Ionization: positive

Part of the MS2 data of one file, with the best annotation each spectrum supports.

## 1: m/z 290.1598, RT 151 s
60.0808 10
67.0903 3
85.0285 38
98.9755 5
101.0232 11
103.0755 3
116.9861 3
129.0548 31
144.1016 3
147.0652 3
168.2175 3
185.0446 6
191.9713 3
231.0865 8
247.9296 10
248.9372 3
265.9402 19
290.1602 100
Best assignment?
acylcarnitine; CAR 6:1;O2; C13H23NO6; [M+H]+.
Annotated peaks: 60.0808 = C3H10N+; 85.0285 = C4H5O2+; 101.0232 = C4H5O3+; 103.0755 = C5H11O2+; 129.0548 = C6H9O3+; 144.1016 = C7H14NO2+; 147.0652 = C6H11O4+; 231.0865 = C10H15O6+ (loss of C3H9N); 290.1602 = C13H24NO6+ precursor

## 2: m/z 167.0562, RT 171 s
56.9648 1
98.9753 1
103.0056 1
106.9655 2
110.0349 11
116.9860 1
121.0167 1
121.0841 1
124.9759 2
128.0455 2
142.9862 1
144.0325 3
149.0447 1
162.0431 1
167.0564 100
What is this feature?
C6H7N4O2+; most likely C6H6N4O2 as [M+H]+. No structure assigned. (p = 0.92).
Annotated peaks: 110.0349 = C4H4N3O+ (loss of C2H3NO); 128.0455 = C4H6N3O2+ (loss of C2HN); 167.0564 = C6H7N4O2+ precursor
Candidates for C6H6N4O2 [M+H]+, with the chance of each: 1-Methylxanthine, Cn1c(=O)[nH]c2nc[nH]c2c1=O (0.34); 5-methyl-3,6-dihydroimidazo[4,5-d]pyridazine-4,7-dione, Cn1[nH]c(=O)c2nc[nH]c2c1=O (0.05); something else (0.61)

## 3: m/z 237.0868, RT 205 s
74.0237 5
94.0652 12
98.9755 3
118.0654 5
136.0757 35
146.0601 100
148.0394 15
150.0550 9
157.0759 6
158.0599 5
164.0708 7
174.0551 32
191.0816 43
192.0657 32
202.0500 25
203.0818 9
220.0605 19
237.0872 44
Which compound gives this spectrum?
Formula C11H12N2O4, ion [M+H]+. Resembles Formylkynurenine (O=CNc1ccccc1C(=O)CC(N)C(=O)O) but not peak for peak; possibly an isomer.
Annotated peaks: 74.0237 = C2H4NO2+; 94.0652 = C6H8N+; 118.0654 = C8H8N+; 136.0757 = C8H10NO+; 146.0601 = C9H8NO+ (loss of C2H5NO3); 148.0394 = C8H6NO2+ (loss of C3H7NO2); 150.0550 = C8H8NO2+ (loss of C3H5NO2); 164.0708 = C9H10NO2+ (loss of C2H3NO2); 174.0551 = C10H8NO2+ (loss of CH5NO2); 191.0816 = C10H11N2O2+ (loss of CH2O2); 192.0657 = C10H10NO3+ (loss of CH3NO); 202.0500 = C11H8NO3+ (loss of H2O + NH3); 220.0605 = C11H10NO4+ (loss of NH3); 237.0872 = C11H13N2O4+ precursor

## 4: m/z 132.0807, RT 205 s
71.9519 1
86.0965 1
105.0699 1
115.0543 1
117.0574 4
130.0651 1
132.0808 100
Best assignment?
Composition C9H10N+; not identified further. Class: Indoles and derivatives. (p = 1.00).
Annotated peaks: 105.0699 = C8H9+ (loss of HCN); 115.0543 = C9H7+ (loss of NH3); 117.0574 = C8H7N+•; 132.0808 = C9H10N+ precursor

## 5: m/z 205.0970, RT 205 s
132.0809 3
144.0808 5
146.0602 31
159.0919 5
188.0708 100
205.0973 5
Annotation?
Neutral formula C11H12N2O2 ([M+H]+); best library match Tryptophan, SMILES NC(Cc1c[nH]c2ccccc12)C(=O)O. Could also be O=C(O)CNCc1c[nH]c2ccccc12. Belongs to Indoles and derivatives.
Annotated peaks: 132.0809 = C9H10N+ (loss of C2H3NO2); 144.0808 = C10H10N+ (loss of CH3NO2); 146.0602 = C9H8NO+ (loss of C2H5NO); 159.0919 = C10H11N2+ (loss of CH2O2); 188.0708 = C11H10NO2+ (loss of NH3); 205.0973 = C11H13N2O2+ precursor

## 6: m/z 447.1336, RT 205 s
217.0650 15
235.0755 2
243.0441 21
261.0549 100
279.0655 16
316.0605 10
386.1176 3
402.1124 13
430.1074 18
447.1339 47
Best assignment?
Precursor ion composition C28H19N2O4+; no structure assigned.
Annotated peaks: 217.0650 = C16H9O+; 261.0549 = C17H9O3+; 279.0655 = C17H11O4+; 316.0605 = C19H10NO4+; 402.1124 = C27H16NO3+ (loss of CH3NO); 430.1074 = C28H16NO4+ (loss of NH3); 447.1339 = C28H19N2O4+ precursor

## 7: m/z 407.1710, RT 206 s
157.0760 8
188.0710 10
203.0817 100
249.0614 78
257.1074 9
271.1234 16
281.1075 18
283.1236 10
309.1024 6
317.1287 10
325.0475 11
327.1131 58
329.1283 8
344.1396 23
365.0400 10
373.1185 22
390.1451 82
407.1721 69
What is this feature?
C22H23N4O4+; most likely C22H22N4O4 as [M+H]+. No structure assigned. (p = 0.77).
Annotated peaks: 157.0760 = C10H9N2+; 188.0710 = C11H10NO2+; 203.0817 = C11H11N2O2+; 249.0614 = C10H9N4O4+; 257.1074 = C18H13N2+; 271.1234 = C19H15N2+; 281.1075 = C20H13N2+; 283.1236 = C20H15N2+; 309.1024 = C21H13N2O+ (loss of CH10N2O3); 317.1287 = C20H17N2O2+ (loss of C2H6N2O2); 327.1131 = C21H15N2O2+ (loss of CH8N2O2); 329.1283 = C21H17N2O2+ (loss of CH6N2O2); 344.1396 = C21H18N3O2+ (loss of CH5NO2); 390.1451 = C22H20N3O4+ (loss of NH3); 407.1721 = C22H23N4O4+ precursor
Candidates for C22H22N4O4 [M+H]+, with the chance of each: NC(Cc1c(-c2[nH]c3ccccc3c2CC(N)C(=O)O)[nH]c2ccccc12)C(=O)O (0.48); CC(N)(C(=O)O)c1c(-n2cc(CC(N)C(=O)O)c3ccccc32)[nH]c2ccccc12 (0.08); something else (0.44)

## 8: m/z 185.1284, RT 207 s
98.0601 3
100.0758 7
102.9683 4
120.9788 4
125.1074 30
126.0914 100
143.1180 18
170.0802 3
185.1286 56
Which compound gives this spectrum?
Composition C9H17N2O2+; not identified further. Class: Pyrrolidines. (p = 1.00).
Annotated peaks: 100.0758 = C5H10NO+ (loss of C4H7NO); 125.1074 = C7H13N2+ (loss of C2H4O2); 126.0914 = C7H12NO+ (loss of C2H5NO); 143.1180 = C7H15N2O+ (loss of C2H2O); 185.1286 = C9H17N2O2+ precursor

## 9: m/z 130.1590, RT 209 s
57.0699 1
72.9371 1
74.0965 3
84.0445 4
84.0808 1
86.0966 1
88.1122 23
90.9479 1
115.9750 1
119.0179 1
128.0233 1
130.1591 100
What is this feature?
Composition C8H20N+; not identified further. Class: Organonitrogen compounds. (p = 1.00).
Annotated peaks: 57.0699 = C4H9+ (loss of C4H11N); 74.0965 = C4H12N+ (loss of C4H8); 88.1122 = C5H14N+ (loss of C3H6); 130.1591 = C8H20N+ precursor

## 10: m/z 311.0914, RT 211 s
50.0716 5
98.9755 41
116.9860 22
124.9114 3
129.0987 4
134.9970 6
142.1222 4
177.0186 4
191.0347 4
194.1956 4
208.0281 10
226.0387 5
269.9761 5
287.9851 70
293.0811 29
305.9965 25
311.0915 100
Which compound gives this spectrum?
No confident match or formula.

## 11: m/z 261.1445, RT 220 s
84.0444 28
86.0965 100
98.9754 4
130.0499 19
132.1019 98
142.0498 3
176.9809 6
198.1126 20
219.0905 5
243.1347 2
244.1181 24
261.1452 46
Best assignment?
[M+H]+ of gamma-Glutamylleucine (C11H20N2O5); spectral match. CC(C)CC(NC(=O)CCC(N)C(=O)O)C(=O)O A positional isomer or stereoisomer could give the same spectrum.
Annotated peaks: 84.0444 = C4H6NO+; 86.0965 = C5H12N+; 130.0499 = C5H8NO3+; 132.1019 = C6H14NO2+; 142.0498 = C6H8NO3+; 198.1126 = C10H16NO3+ (loss of CH5NO2); 243.1347 = C11H19N2O4+ (loss of H2O); 244.1181 = C11H18NO5+ (loss of NH3); 261.1452 = C11H21N2O5+ precursor

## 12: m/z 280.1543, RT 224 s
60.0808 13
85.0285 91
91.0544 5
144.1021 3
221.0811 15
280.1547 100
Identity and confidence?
[M]+, C15H22NO4, C[N+](C)(C)CC(CC(=O)O)OC(=O)Cc1ccccc1, Phenylacetyl-carnitine [level 2] Stereochemistry is not determined.
Annotated peaks: 60.0808 = C3H10N+ protonated trimethylamine; 85.0285 = C4H5O2+ acylcarnitine marker; 91.0544 = C7H7+ benzyl/tropylium; 144.1021 = C7H14NO2+; 221.0811 = C12H13O4+ (*CC(CC(=O)O)OC(=O)Cc1ccccc1); 280.1547 = C15H22NO4+ precursor

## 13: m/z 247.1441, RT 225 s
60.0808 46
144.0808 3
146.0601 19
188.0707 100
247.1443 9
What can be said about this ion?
Hypaphorine, C[N+](C)(C)C(Cc1c[nH]c2ccccc12)C(=O)O; C14H19N2O2, [M]+. No standard was run. (p = 0.90).
Annotated peaks: 60.0808 = C3H10N+ protonated trimethylamine; 146.0601 = C9H8NO+; 188.0707 = C11H10NO2+ (*C(Cc1c[nH]c2ccccc12)C(=O)O); 247.1443 = C14H19N2O2+ precursor
Candidates for C14H19N2O2 [M]+, with the chance of each: Hypaphorine, C[N+](C)(C)C(Cc1c[nH]c2ccccc12)C(=O)O (0.90); something else (0.10)

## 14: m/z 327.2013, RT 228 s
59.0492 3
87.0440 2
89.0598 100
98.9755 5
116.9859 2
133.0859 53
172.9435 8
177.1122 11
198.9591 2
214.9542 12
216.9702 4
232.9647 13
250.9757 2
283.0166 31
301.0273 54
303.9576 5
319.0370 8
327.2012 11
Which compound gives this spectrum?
heptaethylene glycol, OCCOCCOCCOCCOCCOCCOCCO; C14H30O8, [M+H]+. No standard was run. Class: Organooxygen compounds. (p = 1.00).
Annotated peaks: 89.0598 = C4H9O2+ (*CCOCCO); 133.0859 = C6H13O3+ (*CCOCCOCCO); 177.1122 = C8H17O4+ (*CCOCCOCCOCCO); 327.2012 = C14H31O8+ precursor
Candidates for C14H30O8 [M+H]+, with the chance of each: heptaethylene glycol, OCCOCCOCCOCCOCCOCCOCCO (1.00); something else (0.00)

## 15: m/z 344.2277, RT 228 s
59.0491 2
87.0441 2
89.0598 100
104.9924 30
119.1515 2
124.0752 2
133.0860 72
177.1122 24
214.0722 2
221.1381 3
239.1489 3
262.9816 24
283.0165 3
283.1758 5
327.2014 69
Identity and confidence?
heptaethylene glycol, OCCOCCOCCOCCOCCOCCOCCO; C14H30O8, [M+NH4]+. No standard was run. Class: Organooxygen compounds. (p = 0.93).
Annotated peaks: 89.0598 = C4H9O2+ (*CCOCCO); 133.0860 = C6H13O3+ (*CCOCCOCCO); 177.1122 = C8H17O4+ (*CCOCCOCCOCCO); 283.1758 = C12H27O7+ (*OCCOCCOCCOCCOCCOCCO); 327.2014 = C14H31O8+ (loss of NH3)
Candidates for C14H30O8 [M+NH4]+, with the chance of each: heptaethylene glycol, OCCOCCOCCOCCOCCOCCOCCO (0.93); something else (0.07)

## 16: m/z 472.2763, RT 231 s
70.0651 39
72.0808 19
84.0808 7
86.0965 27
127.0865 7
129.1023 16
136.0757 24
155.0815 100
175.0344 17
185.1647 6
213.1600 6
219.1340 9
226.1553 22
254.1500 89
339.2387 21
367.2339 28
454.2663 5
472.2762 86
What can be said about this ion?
C21H38N5O7+; most likely C21H37N5O7 as [M+H]+. No structure assigned. Class: Polypeptides. (p = 0.96).
Annotated peaks: 70.0651 = C4H8N+; 72.0808 = C4H10N+; 84.0808 = C5H10N+; 86.0965 = C5H12N+; 127.0865 = C6H11N2O+; 129.1023 = C6H13N2O+; 136.0757 = C8H10NO+; 155.0815 = C7H11N2O2+; 175.0344 = C5H7N2O5+; 185.1647 = C10H21N2O+; 213.1600 = C11H21N2O2+; 219.1340 = C9H19N2O4+; 226.1553 = C11H20N3O2+; 254.1500 = C12H20N3O3+; 367.2339 = C18H31N4O4+; 454.2663 = C21H36N5O6+ (loss of H2O); 472.2762 = C21H38N5O7+ precursor
Candidates for C21H37N5O7 [M+H]+, with the chance of each: CCC(C)C(NC(=O)C(NC(=O)CNC(=O)C1CCCN1)C(C)C)C(=O)NC(CO)C(=O)O (in silico) (0.10); CC(C)CC(NC(=O)C(NC(=O)CNC(=O)C1CCCN1)C(C)C)C(=O)NC(CO)C(=O)O (in silico) (0.04); something else (0.86)

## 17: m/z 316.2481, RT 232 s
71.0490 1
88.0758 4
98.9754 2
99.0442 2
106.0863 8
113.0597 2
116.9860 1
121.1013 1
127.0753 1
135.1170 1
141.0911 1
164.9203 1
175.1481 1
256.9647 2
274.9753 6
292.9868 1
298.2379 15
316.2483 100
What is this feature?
Composition C17H34NO4+; not identified further. (p = 0.98).
Annotated peaks: 71.0490 = C4H7O+; 88.0758 = C4H10NO+; 99.0442 = C5H7O2+; 106.0863 = C4H12NO2+; 113.0597 = C6H9O2+; 121.1013 = C9H13+; 127.0753 = C7H11O2+; 135.1170 = C10H15+; 141.0911 = C8H13O2+; 298.2379 = C17H32NO3+ (loss of H2O); 316.2483 = C17H34NO4+ precursor

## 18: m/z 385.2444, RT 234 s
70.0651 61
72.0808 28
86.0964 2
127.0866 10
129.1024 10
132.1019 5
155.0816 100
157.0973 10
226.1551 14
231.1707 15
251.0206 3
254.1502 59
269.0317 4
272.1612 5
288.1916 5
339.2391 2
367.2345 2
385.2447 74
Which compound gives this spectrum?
C18H33N4O5+; most likely C18H32N4O5 as [M+H]+. No structure assigned. Class: Polypeptides. (p = 0.99).
Annotated peaks: 70.0651 = C4H8N+; 72.0808 = C4H10N+; 127.0866 = C6H11N2O+; 129.1024 = C6H13N2O+; 132.1019 = C6H14NO2+; 155.0816 = C7H11N2O2+; 157.0973 = C7H13N2O2+; 226.1551 = C11H20N3O2+; 231.1707 = C11H23N2O3+; 254.1502 = C12H20N3O3+; 272.1612 = C12H22N3O4+; 288.1916 = C13H26N3O4+ (loss of C5H7NO); 385.2447 = C18H33N4O5+ precursor
Candidates for C18H32N4O5 [M+H]+, with the chance of each: CC(C)CC(NC(=O)C(NC(=O)CNC(=O)C1CCCN1)C(C)C)C(=O)O (in silico) (0.10); CCC(C)C(NC(=O)C(NC(=O)CNC(=O)C1CCCN1)C(C)C)C(=O)O (in silico) (0.07); something else (0.83)

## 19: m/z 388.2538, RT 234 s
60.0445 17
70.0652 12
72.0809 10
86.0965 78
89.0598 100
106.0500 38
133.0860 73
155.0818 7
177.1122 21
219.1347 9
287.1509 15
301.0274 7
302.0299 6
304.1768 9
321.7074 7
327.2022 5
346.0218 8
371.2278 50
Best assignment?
Composition C16H38NO9+; not identified further. Class: Organooxygen compounds. (p = 0.99).
Annotated peaks: 89.0598 = C4H9O2+; 133.0860 = C6H13O3+; 177.1122 = C8H17O4+; 327.2022 = C14H31O8+ (loss of C2H7NO); 371.2278 = C16H35O9+ (loss of NH3)

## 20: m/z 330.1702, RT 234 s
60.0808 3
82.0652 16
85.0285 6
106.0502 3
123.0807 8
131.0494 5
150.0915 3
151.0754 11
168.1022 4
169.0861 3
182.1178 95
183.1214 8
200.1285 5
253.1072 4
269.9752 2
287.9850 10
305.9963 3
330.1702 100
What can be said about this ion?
C19H24NO4+; most likely C19H23NO4 as [M+H]+. No structure assigned. (p = 0.94).
Annotated peaks: 82.0652 = C5H8N+; 85.0285 = C4H5O2+; 123.0807 = C8H11O+; 131.0494 = C9H7O+; 151.0754 = C9H11O2+; 168.1022 = C9H14NO2+; 182.1178 = C10H16NO2+; 200.1285 = C10H18NO3+; 330.1702 = C19H24NO4+ precursor
Candidates for C19H23NO4 [M+H]+, with the chance of each: Methylecgonine cinnamate, COC(=O)C1C(OC(=O)C=Cc2ccccc2)CC2CCC1N2C (0.49); something else (0.51)

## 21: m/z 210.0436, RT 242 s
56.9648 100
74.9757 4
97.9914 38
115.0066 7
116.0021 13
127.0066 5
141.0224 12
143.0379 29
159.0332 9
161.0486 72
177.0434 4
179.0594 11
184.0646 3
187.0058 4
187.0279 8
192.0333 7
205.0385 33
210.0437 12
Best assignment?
Not annotated.

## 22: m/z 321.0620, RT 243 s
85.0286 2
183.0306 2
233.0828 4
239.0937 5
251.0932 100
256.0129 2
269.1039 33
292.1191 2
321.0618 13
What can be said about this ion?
No confident match or formula.

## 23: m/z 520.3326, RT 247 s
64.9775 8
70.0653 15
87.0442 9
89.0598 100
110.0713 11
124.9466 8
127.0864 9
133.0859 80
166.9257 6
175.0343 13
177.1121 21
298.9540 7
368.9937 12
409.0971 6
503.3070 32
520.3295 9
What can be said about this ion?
undecaethylene glycol, OCCOCCOCCOCCOCCOCCOCCOCCOCCOCCOCCO; C22H46O12, [M+NH4]+. No standard was run. Class: Organooxygen compounds. (p = 0.92).
Annotated peaks: 87.0442 = C4H7O2+; 89.0598 = C4H9O2+ (*CCOCCO); 133.0859 = C6H13O3+ (*CCOCCOCCO); 177.1121 = C8H17O4+ (*CCOCCOCCOCCO); 503.3070 = C22H47O12+ (loss of NH3); 520.3295 = C22H50NO12+ precursor
Candidates for C22H46O12 [M+NH4]+, with the chance of each: undecaethylene glycol, OCCOCCOCCOCCOCCOCCOCCOCCOCCOCCOCCO (0.92); something else (0.08)

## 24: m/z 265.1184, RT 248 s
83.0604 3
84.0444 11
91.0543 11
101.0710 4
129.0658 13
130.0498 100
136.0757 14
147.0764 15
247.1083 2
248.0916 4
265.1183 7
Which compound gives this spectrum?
C13H16N2O4, seen as [M+H]+. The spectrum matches Phenylacetylglutamine, NC(=O)CCC(NC(=O)Cc1ccccc1)C(=O)O (MSI level 2). (Organic acids and derivatives > Carboxylic acids and derivatives).
Annotated peaks: 83.0604 = C4H7N2+; 84.0444 = C4H6NO+; 91.0543 = C7H7+ benzyl/tropylium; 101.0710 = C4H9N2O+; 129.0658 = C5H9N2O2+; 130.0498 = C5H8NO3+ (*C(CCC(N)=O)C(=O)O); 136.0757 = C8H10NO+ (*NC(=O)Cc1ccccc1); 147.0764 = C5H11N2O3+ (*NC(CCC(N)=O)C(=O)O); 247.1083 = C13H15N2O3+ (loss of H2O); 248.0916 = C13H14NO4+ (loss of NH3); 265.1183 = C13H17N2O4+ precursor

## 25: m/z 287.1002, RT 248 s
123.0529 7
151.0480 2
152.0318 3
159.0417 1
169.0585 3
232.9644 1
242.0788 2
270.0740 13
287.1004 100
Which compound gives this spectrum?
Putatively Phenylacetylglutamine (C13H16N2O4, [M+Na]+): NC(=O)CCC(NC(=O)Cc1ccccc1)C(=O)O. Compound class: Carboxylic acids and derivatives.
Annotated peaks: 123.0529 = C4H8N2NaO+; 151.0480 = C5H8N2NaO2+; 152.0318 = C5H7NNaO3+; 169.0585 = C5H10N2NaO3+; 270.0740 = C13H13NNaO4+ (loss of NH3); 287.1004 = C13H16N2NaO4+ precursor

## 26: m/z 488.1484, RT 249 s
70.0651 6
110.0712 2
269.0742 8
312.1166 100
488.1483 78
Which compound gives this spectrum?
C23H26N3O7S+; most likely C23H25N3O7S as [M+H]+. No structure assigned. Class: Benzothiazepines. (p = 0.99).
Annotated peaks: 70.0651 = C4H8N+; 269.0742 = C15H13N2OS+; 312.1166 = C17H18N3OS+; 488.1483 = C23H26N3O7S+ precursor
Candidates for C23H25N3O7S [M+H]+, with the chance of each: O=C(O)C1OC(Oc2ccc3c(c2)Sc2ccccc2C(N2CCNCC2)=N3)C(O)C(O)C1O (in silico) (0.23); something else (0.77)

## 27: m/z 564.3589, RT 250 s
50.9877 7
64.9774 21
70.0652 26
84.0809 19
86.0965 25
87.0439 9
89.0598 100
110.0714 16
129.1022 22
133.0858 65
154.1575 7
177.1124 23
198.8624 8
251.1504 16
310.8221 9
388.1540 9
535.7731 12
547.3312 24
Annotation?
Composition C24H54NO13+; not identified further. Class: Organooxygen compounds. (p = 0.99).
Annotated peaks: 87.0439 = C4H7O2+; 89.0598 = C4H9O2+; 133.0858 = C6H13O3+; 177.1124 = C8H17O4+; 547.3312 = C24H51O13+ (loss of NH3)

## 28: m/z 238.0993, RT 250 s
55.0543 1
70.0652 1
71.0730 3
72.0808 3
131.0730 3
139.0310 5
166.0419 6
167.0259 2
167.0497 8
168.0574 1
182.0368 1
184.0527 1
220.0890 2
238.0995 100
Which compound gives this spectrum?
Radafaxine, C13H18ClNO2, [M+H-H2O]+, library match (level 2). SMILES CC1NC(C)(C)COC1(O)c1cccc(Cl)c1.
Annotated peaks: 55.0543 = C4H7+; 70.0652 = C4H8N+; 72.0808 = C4H10N+; 131.0730 = C9H9N+•; 139.0310 = C8H8Cl+ (loss of C5H9NO); 166.0419 = C9H9ClN+ (loss of C4H8O); 167.0259 = C9H8ClO+ (loss of C4H9N); 167.0497 = C9H10ClN+•; 168.0574 = C9H11ClN+ (loss of C4H6O); 182.0368 = C9H9ClNO+ (loss of C4H8); 184.0527 = C9H11ClNO+ (loss of C4H6); 220.0890 = C13H15ClN+ (loss of H2O); 238.0995 = C13H17ClNO+ precursor

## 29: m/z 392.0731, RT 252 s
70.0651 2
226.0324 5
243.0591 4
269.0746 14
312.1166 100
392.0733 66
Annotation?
C17H18N3O4S2+; most likely C17H17N3O4S2 as [M+H]+. No structure assigned. Class: Benzothiazepines. (p = 0.98).
Annotated peaks: 243.0591 = C13H11N2OS+; 269.0746 = C15H13N2OS+; 312.1166 = C17H18N3OS+ (loss of SO3); 392.0733 = C17H18N3O4S2+ precursor
Candidates for C17H17N3O4S2 [M+H]+, with the chance of each: O=S(=O)(O)Oc1ccc2c(c1)Sc1ccccc1C(N1CCNCC1)=N2 (in silico) (0.22); something else (0.78)
